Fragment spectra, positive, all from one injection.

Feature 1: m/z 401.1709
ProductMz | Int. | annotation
401.1719 | 1000 | C21H25N2O6+ precursor
197.1050 | 136 | C10H15NO3+•
218.0818 | 114 | C12H12NO3+
201.1028 | 112 | C12H13N2O+
160.0762 | 100 | C10H10NO+
174.0919 | 89 | C11H12NO+
159.0680 | 61 | C10H9NO+•
342.1584 | 55 | C19H22N2O4+•
158.0608 | 55 | C10H8NO+
325.1541 | 49 | 
383.1617 | 41 | C21H23N2O5+ (H2O lost)
138.0913 | 40 | C8H12NO+
172.0761 | 39 | C11H10NO+
196.0974 | 34 | C10H14NO3+
58.0661 | 33 | C3H8N+
199.0875 | 27 | C12H11N2O+
187.0869 | 25 | C11H11N2O+
279.1505 | 21 | C18H19N2O+
217.0987 | 21 | C12H13N2O2+
132.0811 | 21 | C9H10N+
95.0864 | 18 | C7H11+
121.0891 | 11 | 
Assignment: Likely formula C21H24N2O6 ([M+H]+, ion C21H25N2O6+). RT = 1.4 min

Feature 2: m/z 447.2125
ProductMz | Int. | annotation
429.2022 | 1000 | C23H29N2O6+ (H2O lost)
204.1021 | 562 | C12H14NO2+
447.2135 | 189 | C23H31N2O7+ precursor
296.1283 | 54 | C18H18NO3+
226.1069 | 50 | C11H16NO4+
356.1490 | 48 | C20H22NO5+ (C3H9NO2 lost)
369.1812 | 44 | C21H25N2O4+ (C2H6O3 lost)
411.1916 | 36 | 
173.0837 | 34 | 
284.1283 | 30 | 
382.1646 | 23 | 
344.1496 | 22 | 
189.0787 | 21 | 
Assignment: Likely formula C23H30N2O7 ([M+H]+, ion C23H31N2O7+). RT = 1.5 min

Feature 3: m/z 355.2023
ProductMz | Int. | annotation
355.2026 | 1000 | C21H27N2O3+ precursor
250.1232 | 222 | C17H16NO+
138.0918 | 180 | C8H12NO+
281.1655 | 146 | C18H21N2O+ (C3H6O2 lost)
130.0656 | 139 | C9H8N+ indolylmethyl (quinolinium)
264.1389 | 125 | C18H18NO+ (C3H9NO2 lost)
324.1603 | 106 | C20H22NO3+ (CH5N lost)
292.1337 | 105 | C19H18NO2+ (C2H9NO lost)
182.1182 | 88 | C10H16NO2+
323.1761 | 65 | C20H23N2O2+ (CH4O lost)
337.1920 | 58 | C21H25N2O2+ (H2O lost)
222.1286 | 52 | C16H16N+
305.1660 | 47 | C20H21N2O+ (CH6O2 lost)
236.1436 | 47 | C17H18N+
196.0768 | 43 | C13H10NO+
180.0816 | 43 | C13H10N+
184.0760 | 40 | C12H10NO+
252.1025 | 38 | C16H14NO2+
238.1235 | 38 | C16H16NO+
140.1074 | 35 | C8H14NO+
81.0707 | 34 | C6H9+
168.1030 | 32 | C9H14NO2+
Assignment: [M+H]+ of Tabernaemontanine (C21H26N2O3); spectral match. CCC1CN(C)C2Cc3c([nH]c4ccccc34)C(=O)CC1C2C(=O)OC. RT = 1.4 min

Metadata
Source: Tabernaemontana coffeoides
MS platform: Q Exactive
Material: leaves
Extract: ethyl acetate (100%)
Method: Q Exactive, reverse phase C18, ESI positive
Title: sdiv ecometabolomics toydataset
Tags: ecometabolomics
Accession: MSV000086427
